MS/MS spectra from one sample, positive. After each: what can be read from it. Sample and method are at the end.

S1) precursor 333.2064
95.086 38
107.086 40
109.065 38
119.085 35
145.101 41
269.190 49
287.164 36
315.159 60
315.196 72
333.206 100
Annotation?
Composition C20H29O4+; not identified further. Retention 7.7 min.
Annotated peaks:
333.206: C20H29O4+ (precursor)
315.196: C20H27O3+ (loss of H2O)
287.164: C18H23O3+ (loss of C2H6O)
269.190: C19H25O+ (loss of CH2O2 + H2O)
145.101: C11H13+ (loss of C9H16O4)
119.085: C9H11+
109.065: C7H9O+
107.086: C8H11+
95.086: C7H11+

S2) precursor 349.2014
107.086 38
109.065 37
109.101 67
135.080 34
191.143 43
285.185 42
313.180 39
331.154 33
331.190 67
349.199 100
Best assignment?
Composition C20H29O5+; not identified further. Retention 7.7 min.
Annotated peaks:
349.199: C20H29O5+ (precursor)
331.190: C20H27O4+ (loss of H2O)
313.180: C20H25O3+ (loss of 2 H2O)
285.185: C19H25O2+ (loss of CH2O2 + H2O)
191.143: C13H19O+ (loss of C7H10O4)
135.080: C9H11O+
109.101: C8H13+
109.065: C7H9O+
107.086: C8H11+

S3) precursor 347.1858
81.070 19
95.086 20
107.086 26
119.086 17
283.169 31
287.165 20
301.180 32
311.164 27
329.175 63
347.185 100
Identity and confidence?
Composition C20H27O5+; not identified further. Retention 7.7 min.
Annotated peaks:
347.185: C20H27O5+ (precursor)
329.175: C20H25O4+ (loss of H2O)
311.164: C20H23O3+ (loss of 2 H2O)
301.180: C19H25O3+ (loss of CH2O2)
287.165: C18H23O3+ (loss of C2H4O2)
283.169: C19H23O2+ (loss of CH2O2 + H2O)
119.086: C9H11+
107.086: C8H11+
95.086: C7H11+
81.070: C6H9+

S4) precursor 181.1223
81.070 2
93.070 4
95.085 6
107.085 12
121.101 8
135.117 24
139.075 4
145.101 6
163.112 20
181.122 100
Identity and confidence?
[M+H]+ of Dihydroactinidiolide (C11H16O2); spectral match. CC1(C)CCCC2(C)OC(=O)C=C12 Isomers are not excluded. Compound class: Organoheterocyclic compounds / Benzofurans. Retention 7.9 min.
Annotated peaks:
181.122: C11H17O2+ (precursor)
163.112: C11H15O+ (loss of H2O)
145.101: C11H13+ (loss of 2 H2O)
139.075: C8H11O2+ (loss of C3H6)
135.117: C10H15+ (loss of CH2O2)
107.085: C8H11+ (loss of C3H6O2)
95.085: C7H11+ (loss of C4H6O2)
93.070: C7H9+ (loss of C4H8O2)
81.070: C6H9+ (loss of C5H8O2)

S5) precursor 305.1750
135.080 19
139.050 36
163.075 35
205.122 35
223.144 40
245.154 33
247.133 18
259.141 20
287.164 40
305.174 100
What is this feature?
Composition C18H25O4+; not identified further. Retention 7.8 min.
Annotated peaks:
305.174: C18H25O4+ (precursor)
287.164: C18H23O3+ (loss of H2O)
247.133: C15H19O3+ (loss of C3H6O)
245.154: C16H21O2+ (loss of C2H4O2)
205.122: C13H17O2+ (loss of C5H8O2)
163.075: C10H11O2+ (loss of C8H14O2)
135.080: C9H11O+ (loss of C9H14O3)

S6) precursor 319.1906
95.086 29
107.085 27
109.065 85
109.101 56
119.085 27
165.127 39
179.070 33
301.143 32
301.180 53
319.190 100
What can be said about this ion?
Composition C19H27O4+; not identified further. Retention 7.8 min.
Annotated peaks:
319.190: C19H27O4+ (precursor)
301.180: C19H25O3+ (loss of H2O)
179.070: C10H11O3+ (loss of C9H16O)
165.127: C11H17O+ (loss of C8H10O3)
119.085: C9H11+
109.101: C8H13+
109.065: C7H9O+
107.085: C8H11+
95.086: C7H11+

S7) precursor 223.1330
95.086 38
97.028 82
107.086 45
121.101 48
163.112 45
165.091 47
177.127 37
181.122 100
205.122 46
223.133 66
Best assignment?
Composition C13H19O3+; not identified further. Retention 7.7 min.
Annotated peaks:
223.133: C13H19O3+ (precursor)
205.122: C13H17O2+ (loss of H2O)
181.122: C11H17O2+ (loss of C2H2O)
177.127: C12H17O+ (loss of CH2O2)
165.091: C10H13O2+ (loss of C3H6O)
163.112: C11H15O+ (loss of C2H4O2)
107.086: C8H11+ (loss of C5H8O3)
97.028: C5H5O2+ (loss of C8H14O)
95.086: C7H11+ (loss of C6H8O3)

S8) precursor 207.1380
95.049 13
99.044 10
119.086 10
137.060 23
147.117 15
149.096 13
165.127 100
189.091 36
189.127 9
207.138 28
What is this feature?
Composition C13H19O2+; not identified further. Retention 7.8 min.
Annotated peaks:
207.138: C13H19O2+ (precursor)
189.127: C13H17O+ (loss of H2O)
165.127: C11H17O+ (loss of C2H2O)
149.096: C10H13O+ (loss of C3H6O)
147.117: C11H15+ (loss of C2H4O2)
137.060: C8H9O2+ (loss of C5H10)
119.086: C9H11+ (loss of C4H8O2)
99.044: C5H7O2+ (loss of C8H12)
95.049: C6H7O+ (loss of C7H12O)
Ranked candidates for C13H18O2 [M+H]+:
4-Oxo-b-ionone, CC(=O)C=CC1=C(C)C(=O)CCC1(C)C (0.11)
3,5,5-trimethyl-4-[(E)-3-oxobut-1-enyl]cyclohex-2-en-1-one, CC(=O)C=CC1C(C)=CC(=O)CC1(C)C (0.06)
not listed (0.83)

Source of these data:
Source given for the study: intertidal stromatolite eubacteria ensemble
Instrument: Q Exactive
Preparation in this study: Water filtered, solid-phase extracted (PPL), eluted with methanol; reverse-phase C18 LC-MS on Q Exactive, positive electrospray.
Sample: material: pool water (dissolved organic matter); setting: stromatolite barrage pool; site: S6; method: C18 reverse phase, positive ESI, Q Exactive
Title: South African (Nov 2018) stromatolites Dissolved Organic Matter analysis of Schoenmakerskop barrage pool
